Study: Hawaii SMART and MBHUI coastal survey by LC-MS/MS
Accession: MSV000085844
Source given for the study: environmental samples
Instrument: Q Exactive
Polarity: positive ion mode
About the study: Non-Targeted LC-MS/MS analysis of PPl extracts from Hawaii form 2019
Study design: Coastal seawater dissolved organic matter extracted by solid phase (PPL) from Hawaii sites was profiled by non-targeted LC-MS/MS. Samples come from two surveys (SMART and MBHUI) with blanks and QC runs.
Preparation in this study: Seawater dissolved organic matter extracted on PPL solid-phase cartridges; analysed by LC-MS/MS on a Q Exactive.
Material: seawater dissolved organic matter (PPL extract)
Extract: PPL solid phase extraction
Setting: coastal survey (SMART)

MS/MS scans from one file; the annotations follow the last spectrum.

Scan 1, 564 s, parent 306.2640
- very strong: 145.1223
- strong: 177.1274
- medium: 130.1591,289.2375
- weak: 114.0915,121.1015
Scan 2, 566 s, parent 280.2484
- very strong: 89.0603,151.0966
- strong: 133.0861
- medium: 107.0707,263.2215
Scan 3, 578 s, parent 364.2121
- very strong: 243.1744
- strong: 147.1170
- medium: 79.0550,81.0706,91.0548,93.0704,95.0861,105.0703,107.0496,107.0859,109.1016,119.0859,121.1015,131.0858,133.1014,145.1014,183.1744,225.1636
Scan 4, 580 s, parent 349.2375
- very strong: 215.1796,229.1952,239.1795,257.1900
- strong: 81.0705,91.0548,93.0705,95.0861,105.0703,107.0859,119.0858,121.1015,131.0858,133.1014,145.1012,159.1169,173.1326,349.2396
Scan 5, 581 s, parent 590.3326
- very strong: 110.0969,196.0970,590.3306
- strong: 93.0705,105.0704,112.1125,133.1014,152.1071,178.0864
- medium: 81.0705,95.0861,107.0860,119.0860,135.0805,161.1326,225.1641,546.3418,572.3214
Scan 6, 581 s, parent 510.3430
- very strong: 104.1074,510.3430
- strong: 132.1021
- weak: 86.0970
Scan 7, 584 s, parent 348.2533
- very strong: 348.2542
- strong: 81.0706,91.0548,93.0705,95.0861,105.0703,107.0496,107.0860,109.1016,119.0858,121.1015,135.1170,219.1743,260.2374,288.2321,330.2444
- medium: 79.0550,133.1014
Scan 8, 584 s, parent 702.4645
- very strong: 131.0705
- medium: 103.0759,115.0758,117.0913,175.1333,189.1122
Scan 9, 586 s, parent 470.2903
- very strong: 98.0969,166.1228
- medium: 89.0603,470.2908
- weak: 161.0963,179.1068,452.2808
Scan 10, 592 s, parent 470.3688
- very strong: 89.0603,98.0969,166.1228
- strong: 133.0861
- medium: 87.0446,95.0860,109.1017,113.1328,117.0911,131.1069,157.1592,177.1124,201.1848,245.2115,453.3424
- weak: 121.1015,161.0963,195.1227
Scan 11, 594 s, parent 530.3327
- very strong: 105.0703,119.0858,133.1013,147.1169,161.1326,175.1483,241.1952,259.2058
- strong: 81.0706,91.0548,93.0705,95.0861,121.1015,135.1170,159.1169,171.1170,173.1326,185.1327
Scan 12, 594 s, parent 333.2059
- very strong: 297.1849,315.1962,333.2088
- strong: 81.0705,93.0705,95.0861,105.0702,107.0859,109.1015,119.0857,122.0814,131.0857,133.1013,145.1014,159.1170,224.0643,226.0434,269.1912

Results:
1 (306.2640): Ion formula C16H36NO4+; adduct and structure open. Another ion of the same compound would help confirm this.
Peak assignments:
  130.1591 C8H20N+
  145.1223 C8H17O2+
  289.2375 C16H33O4+ (loss of NH3)
2 (280.2484): Ion C14H34NO4+, likely [M+NH4]+ of C14H30O4; structure open. Likely class: Organooxygen compounds.
Ranked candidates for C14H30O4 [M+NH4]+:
  2-[2-(2-octoxyethoxy)ethoxy]ethanol, CCCCCCCCOCCOCCOCCO, p=0.43
  something else, p=0.57
Peak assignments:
  107.0707 C4H11O3+
  151.0966 C6H15O4+
  263.2215 C14H31O4+ (loss of NH3)
3 (364.2121): Ion formula C20H30NO5+; adduct and structure open.
Peak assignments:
  79.0550 C6H7+
  81.0706 C6H9+
  91.0548 C7H7+
  93.0704 C7H9+
  95.0861 C7H11+
  105.0703 C8H9+
  107.0496 C7H7O+
  107.0859 C8H11+
  109.1016 C8H13+
  119.0859 C9H11+
  121.1015 C9H13+
  131.0858 C10H11+
  133.1014 C10H13+
  145.1014 C11H13+
  147.1170 C11H15+
  183.1744 C12H23O+
  225.1636 C17H21+
  243.1744 C17H23O+
4 (349.2375): Ion formula C21H33O4+; adduct and structure open.
Peak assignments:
  81.0705 C6H9+
  91.0548 C7H7+
  93.0705 C7H9+
  95.0861 C7H11+
  105.0703 C8H9+
  107.0859 C8H11+
  119.0858 C9H11+
  121.1015 C9H13+
  131.0858 C10H11+
  133.1014 C10H13+
  145.1012 C11H13+
  159.1169 C12H15+
  173.1326 C13H17+
  215.1796 C16H23+
  229.1952 C17H25+
  239.1795 C18H23+
  257.1900 C18H25O+ (loss of C3H8O3)
  349.2396 precursor
5 (590.3326): Precursor ion composition C32H48NO9+; no structure assigned.
Peak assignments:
  81.0705 C6H9+
  93.0705 C7H9+
  95.0861 C7H11+
  105.0704 C8H9+
  107.0860 C8H11+
  110.0969 C7H12N+
  112.1125 C7H14N+
  119.0860 C9H11+
  133.1014 C10H13+
  135.0805 C9H11O+
  152.1071 C9H14NO+
  161.1326 C12H17+
  178.0864 C10H12NO2+
  196.0970 C10H14NO3+
  225.1641 C17H21+
  572.3214 C32H46NO8+ (loss of H2O)
  590.3306 precursor
6 (510.3430): Ion formula C28H48NO7+; adduct and structure open. Likely class: Fatty Acyls.
Peak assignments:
  104.1074 C5H14NO+
  132.1021 C6H14NO2+
  510.3430 precursor
7 (348.2533): Ion formula C21H34NO3+; adduct and structure open.
Peak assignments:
  79.0550 C6H7+
  81.0706 C6H9+
  91.0548 C7H7+
  93.0705 C7H9+
  95.0861 C7H11+
  105.0703 C8H9+
  107.0496 C7H7O+
  107.0860 C8H11+
  109.1016 C8H13+
  119.0858 C9H11+
  121.1015 C9H13+
  133.1014 C10H13+
  135.1170 C10H15+
  219.1743 C15H23O+
  260.2374 C18H30N+ (loss of C3H4O3)
  288.2321 C19H30NO+ (loss of C2H4O2)
  330.2444 C21H32NO2+ (loss of H2O)
  348.2542 precursor
8 (702.4645): Ion C33H68NO14+, likely [M+NH4]+ of C33H64O14; structure open. Likely class: Carboxylic acids and derivatives.
Peak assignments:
  103.0759 C5H11O2+
  115.0758 C6H11O2+
  117.0913 C6H13O2+
  131.0705 C6H11O3+
  175.1333 C9H19O3+
  189.1122 C9H17O4+
9 (470.2903): Ion formula probably C28H40NO5+.
Peak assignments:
  98.0969 C6H12N+
  166.1228 C10H16NO+
  470.2908 precursor
10 (470.3688): Ion formula C23H52NO8+; adduct and structure open. Likely class: Organooxygen compounds.
Peak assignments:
  87.0446 C4H7O2+
  89.0603 C4H9O2+
  95.0860 C7H11+
  109.1017 C8H13+
  113.1328 C8H17+
  117.0911 C6H13O2+
  131.1069 C7H15O2+
  133.0861 C6H13O3+
  157.1592 C10H21O+
  166.1228 C10H16NO+
  177.1124 C8H17O4+
  201.1848 C12H25O2+
  245.2115 C14H29O3+
  453.3424 C23H49O8+ (loss of NH3)
11 (530.3327): Ion C27H48NO9+, likely [M+NH4]+ of C27H44O9; structure open.
Peak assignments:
  81.0706 C6H9+
  91.0548 C7H7+
  93.0705 C7H9+
  95.0861 C7H11+
  105.0703 C8H9+
  119.0858 C9H11+
  121.1015 C9H13+
  133.1013 C10H13+
  135.1170 C10H15+
  147.1169 C11H15+
  159.1169 C12H15+
  161.1326 C12H17+
  171.1170 C13H15+
  173.1326 C13H17+
  175.1483 C13H19+
  185.1327 C14H17+
  241.1952 C18H25+
  259.2058 C18H27O+
12 (333.2059): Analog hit: 12,15-dihydroxy-7-methyl-8-oxabicyclo[11.3.0]hexadeca-2,10-dien-9-one | CC1CCCC=CC2CC(O)CC2C(O)C=CC(=O)O1 | [M+H-H2O]+ | delta +70.0419 | +C4H6O. That gives C20H29O4+. The scaffold is a hypothesis.
Peak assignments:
  81.0705 C6H9+
  93.0705 C7H9+
  95.0861 C7H11+
  105.0702 C8H9+
  107.0859 C8H11+
  109.1015 C8H13+
  119.0857 C9H11+
  131.0857 C10H11+
  133.1013 C10H13+
  145.1014 C11H13+
  159.1170 C12H15+
  269.1912 C19H25O+ (loss of CH2O2 + H2O)
  297.1849 C20H25O2+ (loss of 2 H2O)
  315.1962 C20H27O3+ (loss of H2O)
  333.2088 precursor
